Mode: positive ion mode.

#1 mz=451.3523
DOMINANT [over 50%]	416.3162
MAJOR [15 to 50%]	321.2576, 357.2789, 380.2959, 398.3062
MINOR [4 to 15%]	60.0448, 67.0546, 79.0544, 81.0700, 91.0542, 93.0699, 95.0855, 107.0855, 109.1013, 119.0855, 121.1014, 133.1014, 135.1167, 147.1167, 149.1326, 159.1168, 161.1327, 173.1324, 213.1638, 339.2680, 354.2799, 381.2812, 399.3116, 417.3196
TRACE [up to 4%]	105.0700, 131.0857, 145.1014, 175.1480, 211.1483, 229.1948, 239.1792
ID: Ion C26H47N2O4+, likely [M+NH4]+ of C26H43NO4; structure open. Class: Steroids and steroid derivatives. Estimated probability 0.77. tR 230 s.
Annotated peaks: 60.0448: C2H6NO+; 67.0546: C5H7+; 79.0544: C6H7+; 81.0700: C6H9+; 91.0542: C7H7+; 93.0699: C7H9+; 95.0855: C7H11+; 107.0855: C8H11+; 109.1013: C8H13+; 119.0855: C9H11+; 121.1014: C9H13+; 133.1014: C10H13+; 135.1167: C10H15+; 147.1167: C11H15+; 149.1326: C11H17+; 159.1168: C12H15+; 161.1327: C12H17+; 173.1324: C13H17+; 213.1638: C16H21+; 321.2576: C24H33+; 339.2680: C24H35O+; 354.2799: C24H36NO+ (C2H11NO3 lost); 357.2789: C24H37O2+ (C2H10N2O2 lost); 380.2959: C26H38NO+ (H9NO3 lost); 398.3062: C26H40NO2+ (2 H2O + NH3 lost); 416.3162: C26H42NO3+ (H2O + NH3 lost)

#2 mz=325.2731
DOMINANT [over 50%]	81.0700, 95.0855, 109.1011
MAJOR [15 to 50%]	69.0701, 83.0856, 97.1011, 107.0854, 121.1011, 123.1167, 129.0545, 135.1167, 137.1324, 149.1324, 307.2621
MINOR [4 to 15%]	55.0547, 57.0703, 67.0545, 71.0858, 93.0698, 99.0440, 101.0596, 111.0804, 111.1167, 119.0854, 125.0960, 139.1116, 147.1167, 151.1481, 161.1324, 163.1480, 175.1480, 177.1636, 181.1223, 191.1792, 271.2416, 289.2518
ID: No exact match. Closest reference: FA 16:1 ([M+H-H2O]+ 237.2213), shifted by +88.0524 (+C4H8O2). (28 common, 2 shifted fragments) That gives C20H37O3+. The link is tentative. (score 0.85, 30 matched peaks). tR 233 s.
Annotated peaks: 55.0547: C4H7+; 57.0703: C4H9+; 67.0545: C5H7+; 69.0701: C5H9+; 71.0858: C5H11+; 81.0700: C6H9+; 83.0856: C6H11+; 93.0698: C7H9+; 95.0855: C7H11+; 97.1011: C7H13+; 107.0854: C8H11+; 109.1011: C8H13+; 111.0804: C7H11O+; 111.1167: C8H15+; 119.0854: C9H11+; 121.1011: C9H13+; 123.1167: C9H15+; 125.0960: C8H13O+; 135.1167: C10H15+; 137.1324: C10H17+; 139.1116: C9H15O+; 149.1324: C11H17+; 163.1480: C12H19+; 177.1636: C13H21+; 181.1223: C11H17O2+; 307.2621: C20H35O2+ (H2O lost)

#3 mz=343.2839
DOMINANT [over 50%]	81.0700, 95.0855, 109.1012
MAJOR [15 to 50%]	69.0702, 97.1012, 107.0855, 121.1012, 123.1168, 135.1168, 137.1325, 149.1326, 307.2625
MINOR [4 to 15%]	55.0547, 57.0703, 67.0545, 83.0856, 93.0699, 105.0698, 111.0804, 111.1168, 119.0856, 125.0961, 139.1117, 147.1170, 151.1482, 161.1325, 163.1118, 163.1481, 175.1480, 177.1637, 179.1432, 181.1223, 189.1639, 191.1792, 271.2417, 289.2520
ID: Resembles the [M+H]+ spectrum of FA 20:2 (m/z 309.2788); the precursor differs by +H2O2. (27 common, 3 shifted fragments) Ion C20H39O4+, neutral C20H38O4. Likely change: two hydroxyls across a double bond. The link is tentative. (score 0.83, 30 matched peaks). tR 235 s.
Annotated peaks: 67.0545: C5H7+; 81.0700: C6H9+; 83.0856: C6H11+; 93.0699: C7H9+; 95.0855: C7H11+; 97.1012: C7H13+; 105.0698: C8H9+; 107.0855: C8H11+; 109.1012: C8H13+; 111.0804: C7H11O+; 111.1168: C8H15+; 119.0856: C9H11+; 121.1012: C9H13+; 123.1168: C9H15+; 135.1168: C10H15+; 137.1325: C10H17+; 147.1170: C11H15+; 149.1326: C11H17+; 151.1482: C11H19+; 161.1325: C12H17+; 163.1481: C12H19+; 175.1480: C13H19+; 177.1637: C13H21+; 181.1223: C11H17O2+; 307.2625: C20H35O2+ (2 H2O lost)

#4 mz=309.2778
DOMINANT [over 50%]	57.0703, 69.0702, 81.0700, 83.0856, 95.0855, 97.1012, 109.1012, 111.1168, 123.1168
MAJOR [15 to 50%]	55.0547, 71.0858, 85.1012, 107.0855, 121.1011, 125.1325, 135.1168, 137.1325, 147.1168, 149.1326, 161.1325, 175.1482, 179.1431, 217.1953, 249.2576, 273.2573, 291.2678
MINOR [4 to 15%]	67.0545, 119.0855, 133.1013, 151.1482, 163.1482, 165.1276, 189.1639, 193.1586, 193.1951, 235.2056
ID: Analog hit: FA 18:2 | [M+H]+ | delta +28.0313 | +C2H4. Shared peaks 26, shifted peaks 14. That gives C20H36O2 ([M+H]+). Reads as C2H4 more (chain two carbons longer, or two methyls). The scaffold is a hypothesis. tR 236 s.
Annotated peaks: 57.0703: C4H9+; 67.0545: C5H7+; 69.0702: C5H9+; 71.0858: C5H11+; 81.0700: C6H9+; 83.0856: C6H11+; 85.1012: C6H13+; 95.0855: C7H11+; 97.1012: C7H13+; 107.0855: C8H11+; 109.1012: C8H13+; 111.1168: C8H15+; 119.0855: C9H11+; 121.1011: C9H13+; 123.1168: C9H15+; 125.1325: C9H17+; 133.1013: C10H13+; 135.1168: C10H15+; 137.1325: C10H17+; 147.1168: C11H15+; 149.1326: C11H17+; 151.1482: C11H19+; 161.1325: C12H17+; 163.1482: C12H19+; 165.1276: C11H17O+; 179.1431: C12H19O+; 193.1586: C13H21O+; 193.1951: C14H25+; 249.2576: C18H33+ (C2H4O2 lost); 273.2573: C20H33+ (2 H2O lost); 291.2678: C20H35O+ (H2O lost)

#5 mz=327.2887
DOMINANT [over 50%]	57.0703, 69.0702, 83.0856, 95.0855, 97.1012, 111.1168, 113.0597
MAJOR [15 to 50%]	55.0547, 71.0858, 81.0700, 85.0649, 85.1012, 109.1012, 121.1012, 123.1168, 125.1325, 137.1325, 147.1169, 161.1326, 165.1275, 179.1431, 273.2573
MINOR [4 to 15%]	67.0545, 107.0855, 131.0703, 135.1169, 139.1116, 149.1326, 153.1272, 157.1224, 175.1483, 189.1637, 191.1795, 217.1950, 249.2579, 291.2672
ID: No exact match. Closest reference: Methyl 12-hydroxyoctadecanoate, CCCCCCC(O)CCCCCCCCCCC(=O)OC ([M+H]+ 315.2894), shifted by +12.0000 (+C). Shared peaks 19, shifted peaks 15. Ion C20H39O3+, neutral C20H38O3. The link is tentative. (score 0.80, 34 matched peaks). tR 237 s.
Annotated peaks: 55.0547: C4H7+; 57.0703: C4H9+; 67.0545: C5H7+; 69.0702: C5H9+; 71.0858: C5H11+; 81.0700: C6H9+; 83.0856: C6H11+; 85.0649: C5H9O+; 85.1012: C6H13+; 95.0855: C7H11+; 97.1012: C7H13+; 107.0855: C8H11+; 109.1012: C8H13+; 111.1168: C8H15+; 113.0597: C6H9O2+; 121.1012: C9H13+; 123.1168: C9H15+; 125.1325: C9H17+; 135.1169: C10H15+; 137.1325: C10H17+; 139.1116: C9H15O+; 147.1169: C11H15+; 149.1326: C11H17+; 153.1272: C10H17O+; 161.1326: C12H17+; 165.1275: C11H17O+; 175.1483: C13H19+; 179.1431: C12H19O+

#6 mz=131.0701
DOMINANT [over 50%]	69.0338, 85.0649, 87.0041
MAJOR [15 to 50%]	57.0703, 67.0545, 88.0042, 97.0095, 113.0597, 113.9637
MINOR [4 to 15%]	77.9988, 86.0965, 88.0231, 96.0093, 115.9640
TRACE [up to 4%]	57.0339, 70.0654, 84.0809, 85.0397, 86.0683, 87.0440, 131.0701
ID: Ion C6H11O3+, likely [M+H]+ of C6H10O3; structure open. Estimated probability 0.91. tR 238 s.
Annotated peaks: 57.0703: C4H9+ (C2H2O3 lost); 67.0545: C5H7+ (CH2O2 + H2O lost); 69.0338: C4H5O+ (C2H6O2 lost); 85.0649: C5H9O+ (CH2O2 lost); 113.0597: C6H9O2+ (H2O lost); 131.0701: precursor

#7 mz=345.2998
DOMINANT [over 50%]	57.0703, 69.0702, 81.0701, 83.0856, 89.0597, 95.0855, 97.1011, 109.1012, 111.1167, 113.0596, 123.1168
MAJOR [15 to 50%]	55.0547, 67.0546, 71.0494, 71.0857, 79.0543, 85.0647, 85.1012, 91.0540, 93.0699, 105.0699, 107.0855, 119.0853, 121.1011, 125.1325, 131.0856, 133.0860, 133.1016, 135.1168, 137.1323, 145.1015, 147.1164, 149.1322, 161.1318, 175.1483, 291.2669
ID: Ion C20H41O4+, likely [M+H]+ of C20H40O4; structure open. Class: Fatty Acyls. Estimated probability 0.95. tR 238 s.
Annotated peaks: 55.0547: C4H7+; 57.0703: C4H9+; 67.0546: C5H7+; 69.0702: C5H9+; 71.0494: C4H7O+; 71.0857: C5H11+; 79.0543: C6H7+; 81.0701: C6H9+; 83.0856: C6H11+; 85.0647: C5H9O+; 85.1012: C6H13+; 91.0540: C7H7+; 93.0699: C7H9+; 95.0855: C7H11+; 97.1011: C7H13+; 105.0699: C8H9+; 107.0855: C8H11+; 109.1012: C8H13+; 111.1167: C8H15+; 113.0596: C6H9O2+; 119.0853: C9H11+; 121.1011: C9H13+; 123.1168: C9H15+; 125.1325: C9H17+; 131.0856: C10H11+; 133.1016: C10H13+; 135.1168: C10H15+; 137.1323: C10H17+; 145.1015: C11H13+; 147.1164: C11H15+; 149.1322: C11H17+; 161.1318: C12H17+; 175.1483: C13H19+; 291.2669: C20H35O+ (3 H2O lost)

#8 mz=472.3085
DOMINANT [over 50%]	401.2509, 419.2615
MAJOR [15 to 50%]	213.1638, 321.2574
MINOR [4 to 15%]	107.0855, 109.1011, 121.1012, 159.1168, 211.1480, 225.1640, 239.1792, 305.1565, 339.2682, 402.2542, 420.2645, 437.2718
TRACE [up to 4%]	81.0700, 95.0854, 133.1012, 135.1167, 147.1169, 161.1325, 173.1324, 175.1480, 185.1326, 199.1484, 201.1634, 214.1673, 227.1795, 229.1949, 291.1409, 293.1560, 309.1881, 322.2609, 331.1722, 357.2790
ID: Ion C25H46NO5S+, likely [M+NH4]+ of C25H42O5S; structure open. Class: Steroids and steroid derivatives. Estimated probability 0.91. tR 239 s.
Annotated peaks: 107.0855: C8H11+; 109.1011: C8H13+; 121.1012: C9H13+; 159.1168: C12H15+; 211.1480: C16H19+; 213.1638: C16H21+; 225.1640: C17H21+; 239.1792: C18H23+; 321.2574: C24H33+; 339.2682: C24H35O+; 401.2509: C25H37O2S+ (H9NO3 lost); 419.2615: C25H39O3S+ (2 H2O + NH3 lost); 437.2718: C25H41O4S+ (H2O + NH3 lost)

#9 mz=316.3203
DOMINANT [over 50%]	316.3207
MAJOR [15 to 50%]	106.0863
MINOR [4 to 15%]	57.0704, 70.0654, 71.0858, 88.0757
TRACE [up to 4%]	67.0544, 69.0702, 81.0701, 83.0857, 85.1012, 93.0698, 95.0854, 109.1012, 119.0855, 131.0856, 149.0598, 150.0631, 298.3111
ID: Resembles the [M+H]+ spectrum of 2,2'-(Tetradecylimino)diethanol (CCCCCCCCCCCCCCN(CCO)CCO, m/z 302.3054); the precursor differs by +CH2. (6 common, 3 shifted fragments) Likely C19H41NO2, observed as [M+H]+. Treat the relationship as a lead only. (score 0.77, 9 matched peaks). tR 243 s.
Annotated peaks: 57.0704: C4H9+; 69.0702: C5H9+; 70.0654: C4H8N+; 71.0858: C5H11+; 83.0857: C6H11+; 85.1012: C6H13+; 88.0757: C4H10NO+; 106.0863: C4H12NO2+; 298.3111: C19H40NO+ (H2O lost); 316.3207: precursor

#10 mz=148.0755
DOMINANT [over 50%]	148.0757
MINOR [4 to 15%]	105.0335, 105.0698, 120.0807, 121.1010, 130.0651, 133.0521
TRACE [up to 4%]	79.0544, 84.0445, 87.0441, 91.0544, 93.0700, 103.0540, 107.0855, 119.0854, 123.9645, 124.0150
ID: Ion C9H10NO+, likely [M+H]+ of C9H9NO; structure open. Estimated probability 0.96. tR 244 s.
Annotated peaks: 79.0544: C6H7+ (C3H3NO lost); 84.0445: C4H6NO+ (C5H4 lost); 91.0544: C7H7+ (C2H3NO lost); 93.0700: C7H9+ (C2HNO lost); 103.0540: C8H7+ (CH3NO lost); 105.0335: C7H5O+ (C2H5N lost); 105.0698: C8H9+ (HNCO lost); 120.0807: C8H10N+ (CO lost); 130.0651: C9H8N+ (H2O lost); 133.0521: C8H7NO+•; 148.0757: precursor

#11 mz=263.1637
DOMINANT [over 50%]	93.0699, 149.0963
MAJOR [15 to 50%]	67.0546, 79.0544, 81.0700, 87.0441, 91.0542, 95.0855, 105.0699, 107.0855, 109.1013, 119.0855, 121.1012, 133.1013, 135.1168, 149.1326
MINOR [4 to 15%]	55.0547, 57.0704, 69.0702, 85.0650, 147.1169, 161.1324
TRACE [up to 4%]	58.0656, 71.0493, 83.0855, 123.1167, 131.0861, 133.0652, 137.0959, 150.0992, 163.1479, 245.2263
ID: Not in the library, but it fragments like FA 18:4;O offset by -30.0470 = -C2H6. 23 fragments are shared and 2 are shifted. So [M+H]+ of C16H22O3. The link is tentative. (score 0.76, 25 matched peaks). tR 246 s.
Annotated peaks: 55.0547: C4H7+; 67.0546: C5H7+; 69.0702: C5H9+; 71.0493: C4H7O+; 79.0544: C6H7+; 81.0700: C6H9+; 83.0855: C6H11+; 91.0542: C7H7+; 93.0699: C7H9+; 95.0855: C7H11+; 105.0699: C8H9+; 107.0855: C8H11+; 109.1013: C8H13+; 119.0855: C9H11+; 121.1012: C9H13+; 123.1167: C9H15+; 131.0861: C10H11+; 133.0652: C9H9O+; 133.1013: C10H13+; 135.1168: C10H15+; 137.0959: C9H13O+; 147.1169: C11H15+; 149.0963: C10H13O+; 161.1324: C12H17+

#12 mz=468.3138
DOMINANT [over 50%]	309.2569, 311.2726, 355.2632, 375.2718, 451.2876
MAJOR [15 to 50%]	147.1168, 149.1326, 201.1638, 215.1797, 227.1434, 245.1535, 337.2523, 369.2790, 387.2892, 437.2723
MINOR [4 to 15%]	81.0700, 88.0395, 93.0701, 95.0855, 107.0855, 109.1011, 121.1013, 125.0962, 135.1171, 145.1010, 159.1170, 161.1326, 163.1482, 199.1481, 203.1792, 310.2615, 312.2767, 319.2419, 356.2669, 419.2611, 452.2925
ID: The ion is C26H46NO4S+. Class: Steroids and steroid derivatives. Estimated probability 0.94. tR 247 s.
Annotated peaks: 81.0700: C6H9+; 93.0701: C7H9+; 95.0855: C7H11+; 107.0855: C8H11+; 109.1011: C8H13+; 121.1013: C9H13+; 125.0962: C8H13O+; 135.1171: C10H15+; 145.1010: C11H13+; 147.1168: C11H15+; 149.1326: C11H17+; 159.1170: C12H15+; 161.1326: C12H17+; 163.1482: C12H19+; 199.1481: C15H19+; 201.1638: C15H21+; 203.1792: C15H23+; 215.1797: C16H23+; 227.1434: C16H19O+; 245.1535: C16H21O2+; 309.2569: C23H33+; 311.2726: C23H35+; 319.2419: C24H31+; 337.2523: C24H33O+; 355.2632: C24H35O2+; 369.2790: C25H37O2+ (CH9NO2S lost); 375.2718: C24H39OS+ (C2H7NO3 lost); 387.2892: C25H39O3+ (CH7NOS lost); 419.2611: C25H39O3S+ (CH7NO lost); 437.2723: C25H41O4S+ (CH5N lost); 451.2876: C26H43O4S+ (NH3 lost)

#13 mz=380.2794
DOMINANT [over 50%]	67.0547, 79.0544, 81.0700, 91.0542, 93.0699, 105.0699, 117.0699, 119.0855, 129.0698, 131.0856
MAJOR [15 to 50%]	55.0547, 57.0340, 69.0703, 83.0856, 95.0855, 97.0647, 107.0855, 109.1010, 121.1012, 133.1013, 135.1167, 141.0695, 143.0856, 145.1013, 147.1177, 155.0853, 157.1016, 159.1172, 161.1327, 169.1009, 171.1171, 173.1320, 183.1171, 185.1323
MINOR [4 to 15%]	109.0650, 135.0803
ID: Level 3: related to the [M+NH4]+ ion of 7-hydroxy-1,4a-dimethyl-9-oxo-7-propan-2-yl-2,3,4,4b,5,6,10,10a-octahydrophenanthrene-1-carboxylic acid, CC(C)C1(O)C=C2C(=O)CC3C(C)(C(=O)O)CCCC3(C)C2CC1, with +C2H4 (+28.0313 Da). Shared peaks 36, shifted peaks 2. So [M+NH4]+ of C22H34O4. Treat the relationship as a lead only. tR 250 s.
Annotated peaks: 55.0547: C4H7+; 67.0547: C5H7+; 69.0703: C5H9+; 79.0544: C6H7+; 81.0700: C6H9+; 83.0856: C6H11+; 91.0542: C7H7+; 93.0699: C7H9+; 95.0855: C7H11+; 97.0647: C6H9O+; 105.0699: C8H9+; 107.0855: C8H11+; 109.0650: C7H9O+; 109.1010: C8H13+; 117.0699: C9H9+; 119.0855: C9H11+; 121.1012: C9H13+; 129.0698: C10H9+; 131.0856: C10H11+; 133.1013: C10H13+; 135.0803: C9H11O+; 135.1167: C10H15+; 143.0856: C11H11+; 145.1013: C11H13+; 147.1177: C11H15+; 155.0853: C12H11+; 157.1016: C12H13+; 159.1172: C12H15+; 161.1327: C12H17+; 169.1009: C13H13+; 171.1171: C13H15+; 173.1320: C13H17+; 183.1171: C14H15+; 185.1323: C14H17+

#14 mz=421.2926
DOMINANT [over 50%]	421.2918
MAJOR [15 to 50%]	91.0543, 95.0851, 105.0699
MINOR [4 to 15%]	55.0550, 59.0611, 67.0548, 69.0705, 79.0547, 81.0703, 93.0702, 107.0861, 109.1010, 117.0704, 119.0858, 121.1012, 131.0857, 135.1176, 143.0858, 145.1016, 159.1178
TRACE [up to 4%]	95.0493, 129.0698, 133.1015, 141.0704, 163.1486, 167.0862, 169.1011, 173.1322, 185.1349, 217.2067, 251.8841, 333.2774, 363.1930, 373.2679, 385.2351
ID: [M+H]+ of C25H40O5; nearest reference CC(C)CC(=O)OCC1(O)CC23CCC4C(C)(C(=O)O)CCCC4(C)C2CCC1C3, or a close isomer. Class: Lipids and lipid-like molecules / Prenol lipids. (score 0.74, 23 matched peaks). tR 251 s.
Annotated peaks: 55.0550: C4H7+; 67.0548: C5H7+; 69.0705: C5H9+; 79.0547: C6H7+; 81.0703: C6H9+; 91.0543: C7H7+; 93.0702: C7H9+; 95.0493: C6H7O+; 95.0851: C7H11+; 105.0699: C8H9+; 107.0861: C8H11+; 109.1010: C8H13+; 117.0704: C9H9+; 119.0858: C9H11+; 121.1012: C9H13+; 129.0698: C10H9+; 131.0857: C10H11+; 133.1015: C10H13+; 135.1176: C10H15+; 143.0858: C11H11+; 145.1016: C11H13+; 169.1011: C13H13+; 421.2918: precursor

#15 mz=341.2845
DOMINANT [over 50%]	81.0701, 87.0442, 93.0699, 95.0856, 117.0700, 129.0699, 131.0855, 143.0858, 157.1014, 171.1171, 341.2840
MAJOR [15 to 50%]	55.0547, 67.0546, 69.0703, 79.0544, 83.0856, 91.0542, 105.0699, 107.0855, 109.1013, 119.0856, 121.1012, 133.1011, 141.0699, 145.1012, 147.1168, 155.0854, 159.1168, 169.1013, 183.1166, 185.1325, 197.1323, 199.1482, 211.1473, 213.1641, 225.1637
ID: The ion is C24H37O+. Estimated probability 1.00. tR 256 s.
Annotated peaks: 55.0547: C4H7+; 67.0546: C5H7+; 69.0703: C5H9+; 79.0544: C6H7+; 81.0701: C6H9+; 83.0856: C6H11+; 91.0542: C7H7+; 93.0699: C7H9+; 95.0856: C7H11+; 105.0699: C8H9+; 107.0855: C8H11+; 109.1013: C8H13+; 117.0700: C9H9+; 119.0856: C9H11+; 121.1012: C9H13+; 129.0699: C10H9+; 131.0855: C10H11+; 133.1011: C10H13+; 141.0699: C11H9+; 143.0858: C11H11+; 145.1012: C11H13+; 147.1168: C11H15+; 155.0854: C12H11+; 157.1014: C12H13+; 159.1168: C12H15+; 169.1013: C13H13+; 171.1171: C13H15+; 183.1166: C14H15+; 185.1325: C14H17+; 197.1323: C15H17+; 199.1482: C15H19+; 211.1473: C16H19+; 213.1641: C16H21+; 225.1637: C17H21+; 341.2840: precursor

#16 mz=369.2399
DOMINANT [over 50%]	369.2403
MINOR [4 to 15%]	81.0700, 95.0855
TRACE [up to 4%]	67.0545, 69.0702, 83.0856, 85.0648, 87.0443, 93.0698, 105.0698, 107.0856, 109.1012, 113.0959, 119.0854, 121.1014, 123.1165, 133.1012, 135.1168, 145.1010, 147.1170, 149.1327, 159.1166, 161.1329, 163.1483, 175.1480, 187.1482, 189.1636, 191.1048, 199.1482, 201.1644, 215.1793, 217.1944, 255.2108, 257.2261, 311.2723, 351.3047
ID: The ion is C24H33O3+. Estimated probability 1.00. tR 257 s.
Chance of each structure for C24H34O4 [M+H-H2O]+: Bufalin, CC12CCC(O)CC1CCC1C2CCC2(C)C(c3ccc(=O)oc3)CCC12O (0.27); other (0.73)
Annotated peaks: 67.0545: C5H7+; 69.0702: C5H9+; 81.0700: C6H9+; 83.0856: C6H11+; 85.0648: C5H9O+; 87.0443: C4H7O2+; 93.0698: C7H9+; 95.0855: C7H11+; 105.0698: C8H9+; 107.0856: C8H11+; 109.1012: C8H13+; 113.0959: C7H13O+; 119.0854: C9H11+; 121.1014: C9H13+; 123.1165: C9H15+; 133.1012: C10H13+; 135.1168: C10H15+; 145.1010: C11H13+; 147.1170: C11H15+; 149.1327: C11H17+; 159.1166: C12H15+; 161.1329: C12H17+; 163.1483: C12H19+; 175.1480: C13H19+; 187.1482: C14H19+; 189.1636: C14H21+; 199.1482: C15H19+; 201.1644: C15H21+; 215.1793: C16H23+; 217.1944: C16H25+; 255.2108: C19H27+; 257.2261: C19H29+; 369.2403: precursor

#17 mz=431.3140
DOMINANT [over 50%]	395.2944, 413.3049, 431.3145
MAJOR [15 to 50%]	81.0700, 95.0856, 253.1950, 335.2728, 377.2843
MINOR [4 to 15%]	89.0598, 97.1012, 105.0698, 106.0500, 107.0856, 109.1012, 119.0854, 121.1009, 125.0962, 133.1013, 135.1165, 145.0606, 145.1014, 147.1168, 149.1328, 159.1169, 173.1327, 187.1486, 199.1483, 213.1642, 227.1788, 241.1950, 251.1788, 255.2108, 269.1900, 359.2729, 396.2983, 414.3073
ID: Level 3: related to the [M+H-2H2O]+ ion of 5beta-Bufol, CC(CCCC(C)(O)CO)C1CCC2C3C(O)CC4CC(O)CCC4(C)C3CC(O)C12C, with +O -H2 (+13.9793 Da). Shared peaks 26, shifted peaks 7. Ion formula C27H43O4+. Treat the relationship as a lead only. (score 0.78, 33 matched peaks). tR 259 s.
Annotated peaks: 95.0856: C7H11+; 105.0698: C8H9+; 107.0856: C8H11+; 109.1012: C8H13+; 119.0854: C9H11+; 121.1009: C9H13+; 133.1013: C10H13+; 135.1165: C10H15+; 145.1014: C11H13+; 147.1168: C11H15+; 149.1328: C11H17+; 159.1169: C12H15+; 173.1327: C13H17+; 187.1486: C14H19+; 199.1483: C15H19+; 213.1642: C16H21+; 227.1788: C17H23+; 241.1950: C18H25+; 253.1950: C19H25+; 255.2108: C19H27+; 269.1900: C19H25O+; 377.2843: C27H37O+ (3 H2O lost); 395.2944: C27H39O2+ (2 H2O lost); 413.3049: C27H41O3+ (H2O lost); 431.3145: precursor

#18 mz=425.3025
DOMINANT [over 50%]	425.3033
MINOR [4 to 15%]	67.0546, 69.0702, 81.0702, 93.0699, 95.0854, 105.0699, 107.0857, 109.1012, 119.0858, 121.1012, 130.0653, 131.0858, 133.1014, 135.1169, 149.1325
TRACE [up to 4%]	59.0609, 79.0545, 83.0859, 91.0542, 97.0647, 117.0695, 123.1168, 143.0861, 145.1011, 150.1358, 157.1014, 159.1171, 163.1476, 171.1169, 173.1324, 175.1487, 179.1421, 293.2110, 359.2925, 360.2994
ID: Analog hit: enoxolone | CC1(C(=O)O)CCC2(C)CCC3(C)C(=CC(=O)C4C5(C)CCC(O)C(C)(C)C5CCC43C)C2C1 | [M+H-H2O]+ | delta -28.0313 | -C2H4. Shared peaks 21, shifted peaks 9. That gives C28H41O3+. The link is tentative. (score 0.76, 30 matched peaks). tR 259 s.
Annotated peaks: 67.0546: C5H7+; 69.0702: C5H9+; 79.0545: C6H7+; 81.0702: C6H9+; 83.0859: C6H11+; 91.0542: C7H7+; 93.0699: C7H9+; 95.0854: C7H11+; 105.0699: C8H9+; 107.0857: C8H11+; 109.1012: C8H13+; 117.0695: C9H9+; 119.0858: C9H11+; 121.1012: C9H13+; 123.1168: C9H15+; 131.0858: C10H11+; 133.1014: C10H13+; 135.1169: C10H15+; 143.0861: C11H11+; 145.1011: C11H13+; 149.1325: C11H17+; 157.1014: C12H13+; 159.1171: C12H15+; 163.1476: C12H19+; 171.1169: C13H15+; 173.1324: C13H17+; 175.1487: C13H19+; 425.3033: precursor

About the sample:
Source given for the study: environmental samples
Mass spectrometer: Q Exactive
Preparation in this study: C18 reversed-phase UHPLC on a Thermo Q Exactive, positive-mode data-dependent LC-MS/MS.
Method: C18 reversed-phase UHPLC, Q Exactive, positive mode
Title: EMP 500 Metabolomics
Tags: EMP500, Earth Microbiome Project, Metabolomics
